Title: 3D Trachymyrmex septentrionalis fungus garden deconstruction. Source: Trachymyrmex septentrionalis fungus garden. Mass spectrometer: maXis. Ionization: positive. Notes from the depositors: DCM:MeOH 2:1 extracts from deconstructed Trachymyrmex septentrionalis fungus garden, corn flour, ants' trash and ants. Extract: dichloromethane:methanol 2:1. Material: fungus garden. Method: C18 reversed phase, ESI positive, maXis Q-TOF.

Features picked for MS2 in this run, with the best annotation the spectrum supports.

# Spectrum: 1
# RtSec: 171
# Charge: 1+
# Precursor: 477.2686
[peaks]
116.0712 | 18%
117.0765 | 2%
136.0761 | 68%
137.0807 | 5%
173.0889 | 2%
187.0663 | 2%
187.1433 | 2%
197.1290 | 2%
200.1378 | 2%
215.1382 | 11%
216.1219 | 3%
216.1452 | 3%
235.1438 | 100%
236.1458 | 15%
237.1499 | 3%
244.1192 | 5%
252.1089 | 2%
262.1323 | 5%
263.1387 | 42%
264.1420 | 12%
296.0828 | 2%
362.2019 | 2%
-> Likely formula C24H36N4O6 ([M+H]+, ion C24H37N4O6+). Likely class: Carboxylic acids and derivatives. (p = 0.97).
Candidates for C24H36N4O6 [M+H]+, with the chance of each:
  CC(C)C(NC(=O)C(N)Cc1ccc(O)cc1)C(=O)NC(C(=O)N1CCCC1C(=O)O)C(C)C (in silico) (0.19)
  not listed (0.81)
Peak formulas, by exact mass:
  263.1387 C14H19N2O3+
  244.1192 C11H18NO5+
  235.1438 C13H19N2O2+
  136.0761 C8H10NO+
  116.0712 C5H10NO2+

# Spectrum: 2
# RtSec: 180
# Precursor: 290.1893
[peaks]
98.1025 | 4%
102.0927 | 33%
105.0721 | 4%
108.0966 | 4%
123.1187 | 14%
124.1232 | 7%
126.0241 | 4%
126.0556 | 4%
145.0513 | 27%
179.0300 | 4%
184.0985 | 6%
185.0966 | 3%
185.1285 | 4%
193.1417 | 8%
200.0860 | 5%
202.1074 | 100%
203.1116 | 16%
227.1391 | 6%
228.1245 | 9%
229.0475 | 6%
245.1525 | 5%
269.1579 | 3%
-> Not annotated.

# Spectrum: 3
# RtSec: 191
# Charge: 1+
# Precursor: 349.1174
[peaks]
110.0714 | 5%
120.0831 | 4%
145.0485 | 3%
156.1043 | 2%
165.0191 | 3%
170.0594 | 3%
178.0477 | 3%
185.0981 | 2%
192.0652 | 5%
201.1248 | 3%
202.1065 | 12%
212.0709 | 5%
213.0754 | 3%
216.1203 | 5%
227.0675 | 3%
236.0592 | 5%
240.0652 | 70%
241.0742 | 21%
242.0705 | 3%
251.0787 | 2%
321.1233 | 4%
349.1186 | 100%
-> Likely formula C20H16N2O4 ([M+H]+, ion C20H17N2O4+). (p = 0.90).
Peak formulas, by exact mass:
  349.1186 precursor
  321.1233 C19H17N2O3+ (loss of CO)
  241.0742 C14H11NO3+•
  240.0652 C14H10NO3+
  212.0709 C13H10NO2+
  192.0652 C10H10NO3+

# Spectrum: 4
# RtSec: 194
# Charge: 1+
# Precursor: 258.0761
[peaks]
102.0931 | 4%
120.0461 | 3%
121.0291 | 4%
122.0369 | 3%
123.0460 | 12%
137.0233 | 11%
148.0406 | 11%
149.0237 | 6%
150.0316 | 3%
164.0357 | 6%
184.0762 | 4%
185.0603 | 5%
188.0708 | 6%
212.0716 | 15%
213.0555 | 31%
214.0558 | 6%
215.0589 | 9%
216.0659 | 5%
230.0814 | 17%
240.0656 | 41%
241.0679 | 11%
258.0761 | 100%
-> Likely formula C14H11NO4 ([M+H]+, ion C14H12NO4+). (p = 0.98).
Candidates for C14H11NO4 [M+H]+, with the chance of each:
  Clitocybin A, O=C1c2cc(O)cc(O)c2CN1c1ccc(O)cc1 (0.15)
  not listed (0.85)
Peak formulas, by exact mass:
  258.0761 precursor
  240.0656 C14H10NO3+ (loss of H2O)
  230.0814 C13H12NO3+ (loss of CO)
  216.0659 C12H10NO3+ (loss of C2H2O)
  213.0555 C13H9O3+ (loss of CH3NO)
  212.0716 C13H10NO2+ (loss of CH2O2)
  188.0708 C11H10NO2+ (loss of C3H2O2)
  185.0603 C12H9O2+ (loss of C2H3NO2)
  184.0762 C12H10NO+ (loss of C2H2O3)
  164.0357 C8H6NO3+ (loss of C6H6O)
  149.0237 C8H5O3+
  148.0406 C8H6NO2+
  137.0233 C7H5O3+
  121.0291 C7H5O2+

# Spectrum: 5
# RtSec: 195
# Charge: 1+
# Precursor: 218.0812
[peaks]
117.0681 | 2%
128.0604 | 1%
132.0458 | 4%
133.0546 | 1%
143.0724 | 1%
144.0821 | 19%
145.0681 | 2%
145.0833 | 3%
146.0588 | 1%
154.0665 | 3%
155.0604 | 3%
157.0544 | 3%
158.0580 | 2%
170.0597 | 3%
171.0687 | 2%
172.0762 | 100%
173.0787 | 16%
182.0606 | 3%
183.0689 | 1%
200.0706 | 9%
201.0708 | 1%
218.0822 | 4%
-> Likely formula C12H11NO3 ([M+H]+, ion C12H12NO3+). (p = 0.94).
Peak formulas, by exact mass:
  218.0822 precursor
  200.0706 C12H10NO2+ (loss of H2O)
  172.0762 C11H10NO+ (loss of CH2O2)
  144.0821 C10H10N+ (loss of C2H2O3)
  132.0458 C8H6NO+ (loss of C4H6O2)

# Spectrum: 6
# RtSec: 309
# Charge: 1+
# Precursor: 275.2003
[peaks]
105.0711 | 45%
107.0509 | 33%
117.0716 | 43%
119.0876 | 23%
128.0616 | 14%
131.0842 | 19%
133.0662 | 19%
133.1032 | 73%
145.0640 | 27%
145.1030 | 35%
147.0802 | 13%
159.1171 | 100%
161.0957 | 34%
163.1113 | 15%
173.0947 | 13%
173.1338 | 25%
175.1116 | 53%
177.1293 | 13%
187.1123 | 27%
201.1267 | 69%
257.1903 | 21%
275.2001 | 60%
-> Composition C18H27O2+; not identified further. (p = 1.00).
Peak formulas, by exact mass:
  275.2001 precursor
  257.1903 C18H25O+ (loss of H2O)
  201.1267 C14H17O+ (loss of C4H10O)
  187.1123 C13H15O+ (loss of C5H12O)
  177.1293 C12H17O+ (loss of C6H10O)
  175.1116 C12H15O+
  173.1338 C13H17+
  163.1113 C11H15O+
  161.0957 C11H13O+
  159.1171 C12H15+
  147.0802 C10H11O+
  133.0662 C9H9O+
  128.0616 C10H8+•
  105.0711 C8H9+

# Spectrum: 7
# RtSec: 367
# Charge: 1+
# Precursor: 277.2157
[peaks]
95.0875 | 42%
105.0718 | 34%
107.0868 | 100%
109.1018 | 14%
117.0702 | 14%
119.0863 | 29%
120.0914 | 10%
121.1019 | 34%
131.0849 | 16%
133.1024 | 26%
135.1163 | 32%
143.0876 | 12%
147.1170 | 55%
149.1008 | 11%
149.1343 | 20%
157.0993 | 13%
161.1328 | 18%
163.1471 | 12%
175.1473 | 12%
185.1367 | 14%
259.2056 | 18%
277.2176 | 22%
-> Composition C18H29O2+; not identified further. (p = 1.00).
Peak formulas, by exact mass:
  277.2176 precursor
  259.2056 C18H27O+ (loss of H2O)
  161.1328 C12H17+
  147.1170 C11H15+
  135.1163 C10H15+
  133.1024 C10H13+
  131.0849 C10H11+
  121.1019 C9H13+
  119.0863 C9H11+
  117.0702 C9H9+
  109.1018 C8H13+
  107.0868 C8H11+

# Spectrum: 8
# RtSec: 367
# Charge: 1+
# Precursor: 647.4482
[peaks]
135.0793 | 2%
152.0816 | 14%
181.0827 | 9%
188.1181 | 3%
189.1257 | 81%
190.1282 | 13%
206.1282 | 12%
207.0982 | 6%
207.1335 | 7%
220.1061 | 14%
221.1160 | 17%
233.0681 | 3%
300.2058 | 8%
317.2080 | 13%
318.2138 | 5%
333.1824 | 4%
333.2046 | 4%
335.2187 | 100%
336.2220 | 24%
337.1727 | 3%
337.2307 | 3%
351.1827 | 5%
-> Composition C36H64NaO8+; not identified further. Likely class: Fatty Acyls. (p = 0.96).
Peak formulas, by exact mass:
  351.1827 C19H27O6+
  335.2187 C18H32NaO4+
  333.2046 C18H30NaO4+
  317.2080 C18H30NaO3+
  221.1160 C11H18NaO3+
  189.1257 C11H18NaO+

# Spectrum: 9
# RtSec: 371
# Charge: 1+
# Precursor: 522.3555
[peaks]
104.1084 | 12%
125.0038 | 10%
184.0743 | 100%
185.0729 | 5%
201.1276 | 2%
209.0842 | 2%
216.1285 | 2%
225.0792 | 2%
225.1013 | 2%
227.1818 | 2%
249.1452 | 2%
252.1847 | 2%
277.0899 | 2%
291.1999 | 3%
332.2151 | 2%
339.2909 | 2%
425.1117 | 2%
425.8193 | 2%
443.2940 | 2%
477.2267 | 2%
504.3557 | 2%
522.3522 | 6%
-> Level 3: LPC 18:1 | C26H52NO7P | [M+H]+.
Peak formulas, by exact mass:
  522.3522 precursor
  184.0743 C5H15NO4P+
  104.1084 C5H14NO+

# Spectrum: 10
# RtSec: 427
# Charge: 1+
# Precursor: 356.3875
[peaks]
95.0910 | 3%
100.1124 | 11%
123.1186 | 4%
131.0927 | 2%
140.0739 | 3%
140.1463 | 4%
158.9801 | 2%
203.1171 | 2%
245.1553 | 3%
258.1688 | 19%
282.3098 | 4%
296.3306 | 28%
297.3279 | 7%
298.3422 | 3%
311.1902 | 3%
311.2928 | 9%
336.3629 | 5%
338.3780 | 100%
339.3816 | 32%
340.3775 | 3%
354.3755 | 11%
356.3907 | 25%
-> Likely formula C23H49NO ([M+H]+, ion C23H50NO+). (p = 0.91).
Peak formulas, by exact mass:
  356.3907 precursor
  338.3780 C23H48N+ (loss of H2O)
  296.3306 C20H42N+ (loss of C3H8O)
  100.1124 C6H14N+

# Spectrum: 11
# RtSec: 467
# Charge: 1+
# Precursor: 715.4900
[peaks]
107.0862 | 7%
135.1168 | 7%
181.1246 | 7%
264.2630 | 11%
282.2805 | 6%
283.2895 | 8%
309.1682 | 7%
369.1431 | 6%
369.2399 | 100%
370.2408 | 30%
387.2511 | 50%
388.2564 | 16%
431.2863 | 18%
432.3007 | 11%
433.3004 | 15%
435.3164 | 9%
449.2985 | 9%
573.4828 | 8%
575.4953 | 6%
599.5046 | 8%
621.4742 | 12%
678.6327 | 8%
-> Composition C44H68NaO6+; not identified further. Another ion of the same compound would help confirm this. (p = 0.98).
Peak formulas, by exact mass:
  432.3007 C28H41NaO2+•
  387.2511 C22H36NaO4+
  369.2399 C22H34NaO3+
  309.1682 C15H26NaO5+
  135.1168 C10H15+
  107.0862 C8H11+

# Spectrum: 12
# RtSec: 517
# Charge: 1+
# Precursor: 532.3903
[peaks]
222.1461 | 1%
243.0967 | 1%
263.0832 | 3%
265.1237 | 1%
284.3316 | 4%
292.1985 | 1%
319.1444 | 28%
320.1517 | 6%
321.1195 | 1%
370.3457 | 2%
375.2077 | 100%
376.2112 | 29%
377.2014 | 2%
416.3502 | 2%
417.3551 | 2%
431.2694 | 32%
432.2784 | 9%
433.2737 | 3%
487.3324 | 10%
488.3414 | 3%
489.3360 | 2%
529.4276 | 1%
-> Composition C32H55NO3P+; not identified further. Likely class: Benzene and substituted derivatives. (p = 0.98).
Peak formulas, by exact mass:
  487.3324 C30H48O3P+ (loss of C2H7N)
  375.2077 C22H32O3P+

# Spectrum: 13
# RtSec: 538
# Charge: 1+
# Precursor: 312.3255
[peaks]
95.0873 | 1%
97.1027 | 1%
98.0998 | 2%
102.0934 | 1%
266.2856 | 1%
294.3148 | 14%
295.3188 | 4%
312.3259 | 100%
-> Likely formula C20H41NO ([M+H]+, ion C20H42NO+). (p = 0.90).
Peak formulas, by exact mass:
  312.3259 precursor
  294.3148 C20H40N+ (loss of H2O)
  266.2856 C18H36N+ (loss of C2H6O)

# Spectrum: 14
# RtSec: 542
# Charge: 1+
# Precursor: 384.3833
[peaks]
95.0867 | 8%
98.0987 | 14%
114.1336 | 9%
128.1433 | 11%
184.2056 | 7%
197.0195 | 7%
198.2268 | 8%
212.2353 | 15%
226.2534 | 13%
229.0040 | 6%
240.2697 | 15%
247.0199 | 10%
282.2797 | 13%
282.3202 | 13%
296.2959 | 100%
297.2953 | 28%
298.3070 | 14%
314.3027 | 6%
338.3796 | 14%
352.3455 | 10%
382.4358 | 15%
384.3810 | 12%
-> Composition C24H50NO2+; not identified further. (p = 0.91).
Peak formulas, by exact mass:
  384.3810 precursor
  338.3796 C23H48N+ (loss of CH2O2)
  296.2959 C19H38NO+ (loss of C5H12O)
  282.2797 C18H36NO+
  240.2697 C16H34N+
  226.2534 C15H32N+
  184.2056 C12H26N+
  128.1433 C8H18N+
  95.0867 C7H11+

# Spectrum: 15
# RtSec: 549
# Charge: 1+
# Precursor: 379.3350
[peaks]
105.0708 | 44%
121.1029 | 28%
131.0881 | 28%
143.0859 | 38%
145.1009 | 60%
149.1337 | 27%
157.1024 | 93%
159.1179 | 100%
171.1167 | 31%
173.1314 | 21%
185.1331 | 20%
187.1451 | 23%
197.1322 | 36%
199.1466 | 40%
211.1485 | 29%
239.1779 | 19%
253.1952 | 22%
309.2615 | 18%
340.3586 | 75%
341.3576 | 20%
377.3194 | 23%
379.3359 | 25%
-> Composition C28H43+; not identified further. Likely class: Steroids and steroid derivatives. (p = 0.96).
Peak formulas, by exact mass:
  379.3359 precursor
  253.1952 C19H25+
  211.1485 C16H19+
  197.1322 C15H17+
  185.1331 C14H17+
  171.1167 C13H15+
  159.1179 C12H15+
  157.1024 C12H13+
  149.1337 C11H17+
  145.1009 C11H13+
  143.0859 C11H11+
  105.0708 C8H9+

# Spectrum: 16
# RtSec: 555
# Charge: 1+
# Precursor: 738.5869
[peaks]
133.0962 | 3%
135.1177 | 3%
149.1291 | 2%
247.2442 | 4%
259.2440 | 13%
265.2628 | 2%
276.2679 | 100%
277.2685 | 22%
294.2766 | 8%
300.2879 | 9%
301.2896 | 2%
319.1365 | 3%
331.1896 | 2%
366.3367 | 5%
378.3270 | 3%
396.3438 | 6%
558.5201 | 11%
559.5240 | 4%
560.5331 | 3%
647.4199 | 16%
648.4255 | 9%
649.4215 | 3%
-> Composition C43H80NO8+; not identified further. Likely class: Sphingolipids. (p = 0.98).
Peak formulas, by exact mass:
  366.3367 C23H44NO2+
  276.2679 C19H34N+
  259.2440 C19H31+

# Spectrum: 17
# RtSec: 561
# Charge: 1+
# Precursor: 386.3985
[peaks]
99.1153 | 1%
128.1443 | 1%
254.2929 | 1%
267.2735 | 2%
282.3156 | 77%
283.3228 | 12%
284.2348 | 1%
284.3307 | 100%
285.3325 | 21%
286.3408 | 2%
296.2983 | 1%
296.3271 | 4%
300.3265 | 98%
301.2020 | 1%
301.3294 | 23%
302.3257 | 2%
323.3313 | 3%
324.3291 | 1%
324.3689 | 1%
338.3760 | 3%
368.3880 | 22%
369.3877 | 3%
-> Likely formula C24H51NO2 ([M+H]+, ion C24H52NO2+). (p = 0.72).
Peak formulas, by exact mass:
  368.3880 C24H50NO+ (loss of H2O)
  300.3265 C19H42NO+ (loss of C5H10O)
  284.3307 C19H42N+
  282.3156 C19H40N+

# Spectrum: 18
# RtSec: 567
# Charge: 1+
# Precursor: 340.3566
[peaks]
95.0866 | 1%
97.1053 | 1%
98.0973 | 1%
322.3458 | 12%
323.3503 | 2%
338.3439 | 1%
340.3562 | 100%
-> Likely formula C22H45NO ([M+H]+, ion C22H46NO+). (p = 0.92).
Candidates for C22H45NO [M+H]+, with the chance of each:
  2-[[(Z)-icos-11-enyl]amino]ethanol, CCCCCCCCC=CCCCCCCCCCCNCCO (0.28)
  3-(nonadec-1-enylamino)propan-1-ol, CCCCCCCCCCCCCCCCCC=CNCCCO (0.06)
  CCCCCCCCCCCCCCCCC1CCC(O)C(C)N1 (in silico) (0.03)
  not listed (0.63)
Peak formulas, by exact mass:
  340.3562 precursor
  322.3458 C22H44N+ (loss of H2O)
  98.0973 C6H12N+
  95.0866 C7H11+

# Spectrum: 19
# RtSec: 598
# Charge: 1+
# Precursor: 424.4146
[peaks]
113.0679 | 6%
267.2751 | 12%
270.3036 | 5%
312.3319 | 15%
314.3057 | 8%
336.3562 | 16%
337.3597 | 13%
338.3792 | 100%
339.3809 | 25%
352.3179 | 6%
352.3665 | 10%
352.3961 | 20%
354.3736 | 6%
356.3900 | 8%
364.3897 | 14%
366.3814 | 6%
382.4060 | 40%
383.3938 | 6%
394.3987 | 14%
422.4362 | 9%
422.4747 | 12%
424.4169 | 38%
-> Composition C27H54NO2+; not identified further. (p = 0.90).
Peak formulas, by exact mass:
  424.4169 precursor
  382.4060 C25H52NO+ (loss of C2H2O)
  356.3900 C23H50NO+ (loss of C4H4O)
  354.3736 C23H48NO+ (loss of C4H6O)
  352.3961 C24H50N+ (loss of C3H4O2)
  338.3792 C23H48N+ (loss of C4H6O2)
  314.3057 C19H40NO2+

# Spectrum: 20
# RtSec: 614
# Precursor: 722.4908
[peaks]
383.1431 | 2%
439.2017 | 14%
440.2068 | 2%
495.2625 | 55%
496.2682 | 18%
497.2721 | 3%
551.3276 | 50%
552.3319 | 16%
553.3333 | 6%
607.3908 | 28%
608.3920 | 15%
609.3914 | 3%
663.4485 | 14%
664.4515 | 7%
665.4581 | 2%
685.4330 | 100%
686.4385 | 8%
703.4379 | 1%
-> Unassigned.

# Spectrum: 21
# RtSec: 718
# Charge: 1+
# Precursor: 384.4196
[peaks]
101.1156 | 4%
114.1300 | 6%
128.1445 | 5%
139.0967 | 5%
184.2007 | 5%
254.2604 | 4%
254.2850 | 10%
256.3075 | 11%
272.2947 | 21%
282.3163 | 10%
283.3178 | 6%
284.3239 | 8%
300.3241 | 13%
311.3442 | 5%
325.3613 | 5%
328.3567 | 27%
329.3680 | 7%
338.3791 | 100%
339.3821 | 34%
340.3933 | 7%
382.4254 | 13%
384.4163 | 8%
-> Composition C25H54NO+; not identified further. (p = 0.97).
Peak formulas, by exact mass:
  340.3933 C23H50N+ (loss of C2H4O)
  338.3791 C23H48N+ (loss of C2H6O)
  328.3567 C21H46NO+ (loss of C4H8)
  282.3163 C19H40N+
  272.2947 C17H38NO+
  254.2850 C17H36N+
  128.1445 C8H18N+
